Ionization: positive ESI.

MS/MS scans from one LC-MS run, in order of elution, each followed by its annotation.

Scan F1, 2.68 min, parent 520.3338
89.060 100 C4H9O2+
133.086 59 C6H13O3+
177.112 19 C8H17O4+
87.044 9 C4H7O2+
86.097 7
70.065 7
134.089 5
90.063 5
72.081 3
129.103 3
136.076 2
131.071 2
73.065 2
-> Composition C22H50NO12+; not identified further. Likely class: Organooxygen compounds. Estimated probability 0.98.

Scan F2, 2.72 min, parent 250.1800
250.180 100 C15H24NO2+ (precursor)
59.050 74 C3H7O+
150.128 39 C10H16N+
117.091 15 C6H13O2+
101.060 14 C5H9O2+
55.055 9 C4H7+
98.096 7 C6H12N+
57.034 5 C3H5O+
157.049 4
234.111 4
226.923 3
232.060 3
233.081 3
174.079 3
137.060 3 C8H9O2+
120.081 3 C8H10N+
236.190 3
83.049 3 C5H7O+
126.055 3
111.937 3
84.081 3
87.044 2
82.108 2
83.881 2
68.936 2
-> Composition C15H24NO2+; not identified further. Estimated probability 1.00.

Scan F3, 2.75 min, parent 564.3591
89.060 100 C4H9O2+
133.086 63 C6H13O3+
177.112 15 C8H17O4+
87.044 12 C4H7O2+
90.063 5
134.090 5
86.096 5
70.065 4
131.071 4 C6H11O3+
72.081 4
120.081 3
136.076 2
110.071 2
-> Composition C24H54NO13+; not identified further. Estimated probability 1.00.

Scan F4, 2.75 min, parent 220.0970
164.071 100 C9H10NO2+ (loss of C3H4O)
113.060 56 C6H9O2+
220.097 18 C12H14NO3+ (precursor)
90.977 16
174.091 12 C11H12NO+ (loss of CH2O2)
165.074 11
114.063 8
69.034 6 C4H5O+
105.070 4 C8H9+
146.096 4 C10H12N+ (loss of C2H2O3)
120.081 4 C8H10N+
57.034 3
87.044 3
156.081 3
59.050 3
175.095 2
174.985 2
-> Composition C12H14NO3+; not identified further. Estimated probability 0.98.

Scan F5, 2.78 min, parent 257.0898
257.090 100 C12H14N2NaO3+ (precursor)
116.071 14 C5H10NO2+
240.160 8
70.065 7 C4H8N+
98.060 6 C5H8NO+
126.055 3 C6H8NO2+
212.128 3
97.101 3
86.096 3
72.081 3 C4H10N+
137.096 2 C9H13O+
183.113 2
103.862 2
136.076 2 C8H10NO+
216.951 2
214.931 1
251.895 1
72.088 1
92.994 1 C3H2NaO2+
69.940 1
-> Composition C12H14N2NaO3+; not identified further. Another ion of the same compound would help confirm this. Estimated probability 0.94.

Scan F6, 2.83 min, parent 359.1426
178.032 100 C9H8NOS+
359.142 17 C19H23N2O3S+ (precursor)
179.036 10
86.096 9 C5H12N+
72.081 7 C4H10N+
314.085 5 C17H16NO3S+ (loss of C2H7N)
150.037 4 C8H8NS+
199.181 4
180.028 3
199.144 2
-> Likely formula C19H22N2O3S ([M+H]+, ion C19H23N2O3S+). Estimated probability 0.91.
Chance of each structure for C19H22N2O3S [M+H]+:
  CNCCN1C(=O)C(O)C(c2ccc(OC)cc2)Sc2ccccc21 (0.50)
  Deacetyl-O-demethyldiltiazem, CN(C)CCN1C(=O)C(O)C(c2ccc(O)cc2)Sc2ccccc21 (0.24)
  other (0.26)

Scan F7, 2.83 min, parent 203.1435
159.117 100 C12H15+ (loss of C2H4O)
119.086 79 C9H11+ (loss of C5H8O)
203.143 15 C14H19O+ (precursor)
160.120 14
169.086 7
120.089 7
109.065 7 C7H9O+ (loss of C7H10)
97.065 4 C6H9O+
144.093 4
127.076 3
148.076 3
131.086 3
105.070 3
69.070 2
138.055 2
157.102 2
185.133 2
162.007 2
-> Composition C14H19O+; not identified further. Estimated probability 0.99.

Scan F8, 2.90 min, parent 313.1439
123.044 100 C7H7O2+
149.060 98 C9H9O2+
163.075 52 C10H11O2+
203.107 26 C13H15O2+
313.144 10 C19H21O4+ (precursor)
131.049 9 C9H7O+
124.048 8
150.063 7
177.091 7 C11H13O2+
164.079 6
154.086 6
137.060 5 C8H9O2+
145.065 5 C10H9O+
86.097 3
204.110 3
185.097 3
191.107 3
159.081 2
189.091 2
161.060 2
-> Composition C19H21O4+; not identified further. Estimated probability 1.00.

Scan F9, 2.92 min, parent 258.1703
116.071 100 C5H10NO2+
160.133 52 C8H18NO2+ (loss of C5H6O2)
72.081 44 C4H10N+
86.097 42 C5H12N+
70.065 41 C4H8N+
258.170 23 C13H24NO4+ (precursor)
240.159 17 C13H22NO3+ (loss of H2O)
97.101 12 C7H13+
55.055 7 C4H7+
144.102 7 C7H14NO2+
126.092 6 C7H12NO+
212.165 6 C12H22NO2+ (loss of CH2O2)
185.165 6
83.086 6 C6H11+
125.096 6 C8H13O+
146.118 5 C7H16NO2+
123.081 4 C8H11O+
117.074 4
241.163 4
81.070 4
107.086 4
188.071 4
148.097 3
97.065 3
116.967 3
230.041 2
130.065 2
236.077 2
-> Likely formula C13H23NO4 ([M+H]+, ion C13H24NO4+). Estimated probability 0.90.
Chance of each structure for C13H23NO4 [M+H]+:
  CCCCCC(O)CC(=O)N1CCCC1C(=O)O (in silico) (0.12)
  other (0.88)

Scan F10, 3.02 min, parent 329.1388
163.075 100 C10H11O2+
149.060 63 C9H9O2+
123.044 32 C7H7O2+
131.049 17 C9H7O+
145.065 17 C10H9O+
121.065 13 C8H9O+
164.079 11
150.063 7
86.097 6
147.044 5 C9H7O2+
103.054 3
124.048 3
84.081 3
193.087 3
117.070 2
151.076 2
277.086 2
-> Composition C19H21O5+; not identified further. Estimated probability 1.00.
Chance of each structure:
  1,7-bis(3,4-dihydroxyphenyl)-6-hydroxyheptan-3-one, O=C(CCc1ccc(O)c(O)c1)CCC(O)Cc1ccc(O)c(O)c1 as [M+H-H2O]+ (0.29)
  Hirsutanonol, O=C(CCc1ccc(O)c(O)c1)CC(O)CCc1ccc(O)c(O)c1 as [M+H-H2O]+ (0.10)
  hirsutanone, O=C(C=CCCc1ccc(O)c(O)c1)CCc1ccc(O)c(O)c1 as [M+H]+ (0.05)
  other (0.56)

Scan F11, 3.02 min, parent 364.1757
149.060 100 C9H9O2+
123.044 94 C7H7O2+
163.075 69 C10H11O2+
165.055 27 C9H9O3+
131.049 17 C9H7O+
164.079 10
193.086 9 C11H13O3+
329.138 8 C19H21O5+ (loss of H2O + NH3)
150.063 8
124.048 7
207.102 6 C12H15O3+
311.129 5 C19H19O4+ (loss of 2 H2O + NH3)
121.065 4 C8H9O+
145.065 4
166.058 3
137.060 3
70.065 3
175.076 3
151.076 2
330.142 2
132.053 2
-> Likely formula C19H22O6 ([M+NH4]+, ion C19H26NO6+). Estimated probability 0.99.
Chance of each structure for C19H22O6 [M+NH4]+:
  Hirsutanonol, O=C(CCc1ccc(O)c(O)c1)CC(O)CCc1ccc(O)c(O)c1 (0.42)
  1,7-bis(3,4-dihydroxyphenyl)-6-hydroxyheptan-3-one, O=C(CCc1ccc(O)c(O)c1)CCC(O)Cc1ccc(O)c(O)c1 (0.28)
  other (0.30)

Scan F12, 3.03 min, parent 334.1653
281.117 100 C18H17O3+ (loss of 2 H2O + NH3)
133.065 52 C9H9O+
107.049 27 C7H7O+
282.121 20
187.076 20 C12H11O2+
263.107 16 C18H15O2+ (loss of H9NO3)
205.086 12 C12H13O3+
145.065 10 C10H9O+
210.113 8 C11H16NO3+
134.068 5
179.071 5 C10H11O3+
239.107 4 C16H15O2+ (loss of C2H9NO3)
161.060 4 C10H9O2+
122.097 3
108.053 3
264.110 3
164.071 2
159.081 2
-> Likely formula C18H20O5 ([M+NH4]+, ion C18H24NO5+). Estimated probability 0.97.

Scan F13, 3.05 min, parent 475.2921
229.155 100 C11H21N2O3+
70.065 93 C4H8N+
120.081 23 C8H10N+
72.081 18 C4H10N+
230.159 12
219.149 12 C13H19N2O+
86.097 10 C5H12N+
91.889 7
333.091 5
185.165 5 C10H21N2O+
137.060 4
236.038 4
183.150 4
166.086 4
344.279 3
102.091 3
247.144 3
71.069 3
359.795 3
84.081 3
228.225 3
361.084 3
180.102 3
381.691 3
266.807 3
347.409 3
245.130 3
107.947 3
-> Likely formula C25H38N4O5 ([M+H]+, ion C25H39N4O5+). Estimated probability 0.97.
Chance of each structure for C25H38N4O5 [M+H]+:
  CCC(C)C(NC(=O)C1CCCN1C(=O)C(Cc1ccccc1)NC(=O)C(N)C(C)C)C(=O)O (in silico) (0.08)
  CC(C)CC(NC(=O)C1CCCN1C(=O)C(Cc1ccccc1)NC(=O)C(N)C(C)C)C(=O)O (in silico) (0.07)
  other (0.85)

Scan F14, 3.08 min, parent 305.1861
180.102 100 C10H14NO2+
166.086 31 C9H12NO2+
245.165 16 C15H21N2O+ (loss of C2H4O2)
138.092 15 C8H12NO+
181.105 12
305.186 11 C17H25N2O3+ (precursor)
124.076 10 C7H10NO+
95.086 8 C7H11+
287.139 8
108.081 7 C7H10N+
168.102 7 C9H14NO2+
150.055 4 C8H8NO2+
122.060 4
246.168 4
90.977 4
164.071 3
120.081 3
167.090 3
245.129 3
110.097 3
67.055 2
91.889 2
289.155 2
121.089 2
162.091 2
-> Composition C17H25N2O3+; not identified further. Estimated probability 0.98.

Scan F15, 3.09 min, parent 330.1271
330.127 100 C17H20N3O2S+ (precursor)
182.064 96 C9H12NOS+
149.071 50 C8H9N2O+
168.102 39 C9H14NO2+
120.081 22 C8H10N+
297.147 18 C17H19N3O2+•
151.099 11 C9H13NO+•
150.092 10 C9H12NO+
183.067 9
163.075 5
150.074 5
136.076 5 C8H10NO+
298.151 4
169.106 4
93.070 3
296.139 3
184.060 3
121.065 2
121.084 2
286.144 2
-> Putatively Ufiprazole (C17H19N3O2S, [M+H]+): S(Cc1ncc(C)c(OC)c1C)c1nc2ccc(OC)cc2[nH]1 Isomers are not excluded.

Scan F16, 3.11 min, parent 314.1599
126.092 100 C7H12NO+
83.086 23 C6H11+
314.160 18 C15H24NO6+ (precursor)
236.128 17 C13H18NO3+ (loss of C2H6O3)
296.149 15 C15H22NO5+ (loss of H2O)
55.055 15 C4H7+
278.139 14 C15H20NO4+ (loss of 2 H2O)
127.095 8
250.144 7 C14H20NO3+ (loss of CH2O2 + H2O)
196.134 6 C11H18NO2+
107.049 3
297.153 3
279.142 3
237.131 3
123.044 3
208.133 2
149.060 2
-> Composition C15H24NO6+; not identified further. Estimated probability 0.97.

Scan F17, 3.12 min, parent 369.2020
208.097 100 C11H14NO3+
226.107 82 C11H16NO4+
166.086 23 C9H12NO2+
209.100 12
227.110 11
181.050 10 C9H9O4+
180.102 6 C10H14NO2+
168.102 6 C9H14NO2+
209.081 5 C11H13O4+
227.092 4 C11H15O5+
126.092 4
180.066 4
184.134 4
305.186 3
108.081 3
167.090 3
153.055 3
334.164 2
177.055 2
244.118 2
70.065 2
144.102 2
-> Formula only (level 4): C18H28N2O6, [M+H]+.

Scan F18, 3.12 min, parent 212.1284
126.092 100 C7H12NO+ (loss of C4H6O2)
83.086 64 C6H11+
212.128 54 C11H18NO3+ (precursor)
55.055 42 C4H7+
194.118 36 C11H16NO2+ (loss of H2O)
166.123 22 C10H16NO+ (loss of CH2O2)
147.117 20
88.076 17 C4H10NO+
81.070 17 C6H9+
152.107 12 C9H14NO+ (loss of C2H4O2)
138.128 12 C9H16N+ (loss of C2H2O3)
124.112 12 C8H14N+ (loss of C3H4O3)
119.086 11 C9H11+ (loss of C2H7NO3)
93.070 11 C7H9+
121.101 10 C9H13+ (loss of C2H5NO3)
70.065 9 C4H8N+
97.065 9 C6H9O+
157.101 9
123.117 9 C9H15+ (loss of C2H3NO3)
97.101 8 C7H13+
91.889 8
127.095 8
98.060 7 C5H8NO+
107.086 7 C8H11+
79.054 7 C6H7+
95.086 6 C7H11+
111.081 6 C7H11O+
67.055 6 C5H7+
-> Composition C11H18NO3+; not identified further. Estimated probability 1.00.

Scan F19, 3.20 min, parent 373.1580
178.032 100 C9H8NOS+
72.081 14
373.158 13 C20H25N2O3S+ (precursor)
179.036 10
150.037 5 C8H8NS+
223.090 4 C11H15N2OS+
180.028 3
328.100 2 C18H18NO3S+ (loss of C2H7N)
-> [M+H]+, C20H24N2O3S, COc1ccc(C2Sc3ccccc3N(CCN(C)C)C(=O)C2O)cc1, Desacetyldiltiazem [level 2] Regioisomers cannot be ruled out by MS2.

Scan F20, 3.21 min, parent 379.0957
236.038 100 C11H10NO3S+
70.065 36 C4H8N+
379.096 33 C17H19N2O6S+ (precursor)
333.090 24 C16H17N2O4S+ (loss of CH2O2)
237.041 12
190.033 6 C10H8NOS+
334.094 5
114.055 4
177.025 3
116.071 3
194.028 3
282.044 2
238.053 2
218.027 2
-> Likely formula C17H18N2O6S ([M+H]+, ion C17H19N2O6S+). Likely class: Carboxylic acids and derivatives. Estimated probability 0.95.
